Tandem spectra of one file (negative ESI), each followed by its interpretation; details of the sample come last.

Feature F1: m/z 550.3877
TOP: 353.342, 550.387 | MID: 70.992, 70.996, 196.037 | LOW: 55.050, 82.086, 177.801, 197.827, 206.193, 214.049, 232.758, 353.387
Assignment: [M-H]- of LPE 23:0, C28H58NO7P (rule-based lipid annotation). Retention 9.2 min. CE 21.5.
Peaks: 550.387 precursor; 353.342 C23H45O2- loss of C5H12NO5P; 214.049 C5H13NO6P-; 196.037 C5H11NO5P-

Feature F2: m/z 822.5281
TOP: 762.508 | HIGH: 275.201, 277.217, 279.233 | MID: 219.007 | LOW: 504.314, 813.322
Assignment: Level 3: PC 36:6 | C44H76NO8P | [M+HCOO]-. Retention 9.2 min. CE 21.5.
Peaks: 762.508 C43H73NO8P- loss of C2H4O2; 279.233 C18H31O2-; 277.217 C18H29O2-; 275.201 C18H27O2-; 219.007 C7H8O6P-

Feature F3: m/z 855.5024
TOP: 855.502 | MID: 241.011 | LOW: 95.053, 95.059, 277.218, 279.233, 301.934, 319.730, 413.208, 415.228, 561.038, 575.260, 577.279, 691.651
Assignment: Head-group and chain ions give phosphatidylinositol: PI 18:2_18:3, C45H77O13P, [M-H]-. Retention 9.3 min. CE 21.5.
Peaks: 855.502 precursor; 577.279 C27H46O11P-; 415.228 C28H31O3-; 413.208 C21H34O6P-; 279.233 C18H31O2-; 241.011 C6H10O8P-

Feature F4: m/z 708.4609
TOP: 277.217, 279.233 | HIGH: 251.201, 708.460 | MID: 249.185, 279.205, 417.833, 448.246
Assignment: Ion C39H67NO8P-, likely [M-H]- of C39H68NO8P; structure open. Retention 9.3 min. CE 21.5.
Peaks: 708.460 precursor; 448.246 C21H39NO7P-; 279.233 C18H31O2-; 277.217 C18H29O2-; 251.201 C16H27O2-; 249.185 C16H25O2-

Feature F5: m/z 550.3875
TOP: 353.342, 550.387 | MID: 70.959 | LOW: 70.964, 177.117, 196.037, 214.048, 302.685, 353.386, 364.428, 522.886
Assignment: LPE 23:0, C28H58NO7P, [M-H]-; lysophosphatidylethanolamine by its class-specific fragments. The spectrum gives chain length, not branching or attachment site. Retention 9.4 min. CE 21.5.
Peaks: 550.387 precursor; 353.342 C23H45O2- loss of C5H12NO5P

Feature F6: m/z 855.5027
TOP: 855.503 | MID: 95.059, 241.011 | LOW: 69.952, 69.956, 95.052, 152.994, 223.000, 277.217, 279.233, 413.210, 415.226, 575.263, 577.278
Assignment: Level 3: PI 18:2_18:3 | C45H77O13P | [M-H]-. Retention 9.5 min. CE 21.5.
Peaks: 855.503 precursor; 577.278 C27H46O11P-; 575.263 C27H44O11P-; 415.226 C21H36O6P-; 413.210 C21H34O6P-; 279.233 C18H31O2-; 277.217 C18H29O2-; 241.011 C6H10O8P-; 223.000 C6H8O7P-

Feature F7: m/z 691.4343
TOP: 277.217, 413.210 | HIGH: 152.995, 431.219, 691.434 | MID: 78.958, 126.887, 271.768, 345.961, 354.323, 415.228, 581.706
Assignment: phosphatidic acid; PA 18:3_18:3; C39H65O8P; [M-H]-. Retention 9.5 min. CE 21.5.
Peaks: 691.434 precursor; 431.219 C21H36O7P-; 413.210 C21H34O6P-; 277.217 C18H29O2-

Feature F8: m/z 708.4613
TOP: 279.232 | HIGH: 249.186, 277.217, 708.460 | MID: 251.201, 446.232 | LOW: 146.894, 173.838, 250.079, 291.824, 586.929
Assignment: Ion C39H67NO8P-, likely [M-H]- of C39H68NO8P; structure open. Retention 9.5 min. CE 21.5.
Peaks: 708.460 precursor; 446.232 C21H37NO7P-; 279.232 C18H31O2-; 277.217 C18H29O2-; 251.201 C16H27O2-; 249.186 C16H25O2-

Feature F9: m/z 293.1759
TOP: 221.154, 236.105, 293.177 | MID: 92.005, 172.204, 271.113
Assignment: Ion formula C17H25O4-; adduct and structure open. Retention 9.5 min. CE 21.5.
Peaks: 293.177 precursor; 236.105 C13H16O4-•; 221.154 C14H21O2- loss of C3H4O2

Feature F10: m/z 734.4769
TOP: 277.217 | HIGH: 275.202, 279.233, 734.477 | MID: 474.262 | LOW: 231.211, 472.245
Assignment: phosphatidylethanolamine; PE 36:6; C41H70NO8P; [M-H]-. Retention 9.5 min. CE 21.5.
Peaks: 734.477 precursor; 474.262 C23H41NO7P-; 279.233 C18H31O2-; 277.217 C18H29O2-; 275.202 C18H27O2-

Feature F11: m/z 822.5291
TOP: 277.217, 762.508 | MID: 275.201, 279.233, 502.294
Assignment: Head-group and chain ions give phosphatidylcholine: PC 18:3_18:3, C44H76NO8P, [M+HCOO]-. Retention 9.6 min. CE 21.5.
Peaks: 762.508 C43H73NO8P- loss of C2H4O2; 502.294 C25H45NO7P-; 279.233 C18H31O2-; 277.217 C18H29O2-; 275.201 C18H27O2-

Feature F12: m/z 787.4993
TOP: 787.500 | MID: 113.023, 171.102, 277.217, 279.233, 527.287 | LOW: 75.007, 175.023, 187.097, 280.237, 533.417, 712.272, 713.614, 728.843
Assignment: No annotation. Retention 9.7 min. CE 21.5.

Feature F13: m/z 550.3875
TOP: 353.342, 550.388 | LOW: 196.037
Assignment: lysophosphatidylethanolamine; LPE 23:0; C28H58NO7P; [M-H]-. Retention 9.8 min. CE 21.5.
Peaks: 550.388 precursor; 353.342 C23H45O2- loss of C5H12NO5P; 196.037 C5H11NO5P-

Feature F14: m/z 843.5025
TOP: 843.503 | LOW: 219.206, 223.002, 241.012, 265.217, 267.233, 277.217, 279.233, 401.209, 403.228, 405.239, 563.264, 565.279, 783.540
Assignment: Lipid: PI 35:4 (C44H77O13P, [M-H]-). Retention 9.8 min. CE 21.5.
Peaks: 843.503 precursor; 565.279 C26H46O11P-; 403.228 C27H31O3-; 401.209 C20H34O6P-; 279.233 C18H31O2-; 277.217 C18H29O2-; 267.233 C17H31O2-; 265.217 C17H29O2-; 241.012 C6H10O8P-; 223.002 C6H8O7P-

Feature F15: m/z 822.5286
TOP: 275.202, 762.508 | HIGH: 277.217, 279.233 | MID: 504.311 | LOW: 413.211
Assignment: Lipid: PC 36:6 (C44H76NO8P, [M+HCOO]-). Retention 9.8 min. CE 21.5.
Peaks: 762.508 C43H73NO8P- loss of C2H4O2; 279.233 C18H31O2-; 277.217 C18H29O2-; 275.202 C18H27O2-

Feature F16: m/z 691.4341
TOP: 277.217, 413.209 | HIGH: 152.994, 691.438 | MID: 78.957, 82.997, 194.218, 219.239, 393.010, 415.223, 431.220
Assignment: [M-H]- of PA 18:3_18:3, C39H65O8P (rule-based lipid annotation). Retention 9.9 min. CE 21.5.
Peaks: 691.438 precursor; 431.220 C21H36O7P-; 413.209 C21H34O6P-; 277.217 C18H29O2-

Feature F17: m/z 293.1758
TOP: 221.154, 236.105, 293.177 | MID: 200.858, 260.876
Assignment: Ion formula C17H25O4-; adduct and structure open. Retention 9.9 min. CE 21.5.
Peaks: 293.177 precursor; 236.105 C13H16O4-•; 221.154 C14H21O2- loss of C3H4O2

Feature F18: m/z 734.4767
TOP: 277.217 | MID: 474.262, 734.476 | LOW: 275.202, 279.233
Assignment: Lipid: PE 18:3_18:3 (C41H70NO8P, [M-H]-). Retention 9.9 min. CE 21.5.
Peaks: 734.476 precursor; 474.262 C23H41NO7P-; 277.217 C18H29O2-; 275.202 C18H27O2-

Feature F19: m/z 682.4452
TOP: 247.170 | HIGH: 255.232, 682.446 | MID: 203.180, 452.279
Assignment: Ion C37H65NO8P-, likely [M-H]- of C37H66NO8P; structure open. Retention 9.9 min. CE 21.5.
Peaks: 682.446 precursor; 255.232 C16H31O2-; 247.170 C16H23O2-; 203.180 C15H23-

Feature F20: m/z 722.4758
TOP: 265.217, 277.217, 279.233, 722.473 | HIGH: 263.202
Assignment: Ion C40H69NO8P-, likely [M-H]- of C40H70NO8P; structure open. Retention 10.0 min. CE 21.5.
Peaks: 722.473 precursor; 279.233 C18H31O2-; 277.217 C18H29O2-; 265.217 C17H29O2-; 263.202 C17H27O2-

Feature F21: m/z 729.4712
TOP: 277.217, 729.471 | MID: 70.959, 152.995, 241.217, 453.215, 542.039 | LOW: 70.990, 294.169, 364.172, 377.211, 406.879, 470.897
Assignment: Lipid: PG 15:0_18:3 (C39H71O10P, [M-H]-). Double-bond positions are not determined. Retention 10.0 min. CE 21.5.
Peaks: 729.471 precursor; 377.211 C25H29O3-; 277.217 C18H29O2-; 241.217 C15H29O2-

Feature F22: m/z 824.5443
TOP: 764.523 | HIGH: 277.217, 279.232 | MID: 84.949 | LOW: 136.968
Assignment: Fragments are those of a phosphatidylcholine. Mass fits PC 18:2_18:3, C44H78NO8P, as [M+HCOO]-. Retention 10.0 min. CE 21.5.
Peaks: 764.523 C43H75NO8P- loss of C2H4O2; 279.232 C18H31O2-; 277.217 C18H29O2-

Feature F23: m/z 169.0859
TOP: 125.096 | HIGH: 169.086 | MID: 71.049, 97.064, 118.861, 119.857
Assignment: Not annotated. Retention 10.1 min. CE 21.5.

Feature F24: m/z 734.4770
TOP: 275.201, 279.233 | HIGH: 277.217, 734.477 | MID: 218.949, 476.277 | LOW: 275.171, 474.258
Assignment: Level 3: PE 36:6 | C41H70NO8P | [M-H]-. Sum composition; the individual chains are not resolved. Retention 10.1 min. CE 21.5.
Peaks: 734.477 precursor; 476.277 C23H43NO7P-; 279.233 C18H31O2-; 277.217 C18H29O2-; 275.201 C18H27O2-

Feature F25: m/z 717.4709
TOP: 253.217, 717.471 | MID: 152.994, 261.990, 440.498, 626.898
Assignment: Fragments are those of a phosphatidylglycerol (or its isomer BMP). Mass fits PG 16:1_16:1, C38H71O10P, as [M-H]-. Retention 10.1 min. CE 21.5.
Peaks: 717.471 precursor; 253.217 C16H29O2-

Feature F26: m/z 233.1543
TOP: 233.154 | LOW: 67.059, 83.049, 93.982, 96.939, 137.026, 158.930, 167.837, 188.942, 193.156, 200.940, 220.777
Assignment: Unassigned. Retention 10.1 min. CE 21.5.

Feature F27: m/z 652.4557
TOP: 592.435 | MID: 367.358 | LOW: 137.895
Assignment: Fragments are those of a lysophosphatidylcholine. Mass fits LPC 24:0, C32H66NO7P, as [M+HCOO]-. Retention 10.2 min. CE 21.5.
Peaks: 592.435 C31H63NO7P- loss of C2H4O2; 367.358 C24H47O2-

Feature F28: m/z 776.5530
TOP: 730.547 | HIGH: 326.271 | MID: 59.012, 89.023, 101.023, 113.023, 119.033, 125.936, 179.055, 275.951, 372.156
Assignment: Ion formula C41H78NO12-; adduct and structure open. Retention 10.2 min. CE 21.5.
Peaks: 730.547 C40H76NO10- loss of CH2O2; 179.055 C6H11O6-

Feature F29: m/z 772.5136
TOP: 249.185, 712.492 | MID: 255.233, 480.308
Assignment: Ion C41H75NO10P-, likely [M+HCOO]- of C40H74NO8P; structure open. Retention 10.2 min. CE 21.5.
Peaks: 712.492 C39H71NO8P- loss of C2H4O2; 480.308 C23H47NO7P-; 255.233 C16H31O2-; 249.185 C16H25O2-

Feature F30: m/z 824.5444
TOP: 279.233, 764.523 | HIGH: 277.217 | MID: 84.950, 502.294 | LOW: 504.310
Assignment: PC 18:2_18:3, C44H78NO8P, [M+HCOO]-; phosphatidylcholine by its class-specific fragments. Retention 10.3 min. CE 21.5.
Peaks: 764.523 C43H75NO8P- loss of C2H4O2; 502.294 C25H45NO7P-; 279.233 C18H31O2-; 277.217 C18H29O2-

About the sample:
Species: Solanum lycopersicum
Instrument: Thermo Q Exactive Plus Orbitrap
Treatment: hypoxia (48 h waterlogging)
Strain: Moneymaker
Method: C30 reversed phase, negative mode
Extract: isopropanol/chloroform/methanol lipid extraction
Material: roots
This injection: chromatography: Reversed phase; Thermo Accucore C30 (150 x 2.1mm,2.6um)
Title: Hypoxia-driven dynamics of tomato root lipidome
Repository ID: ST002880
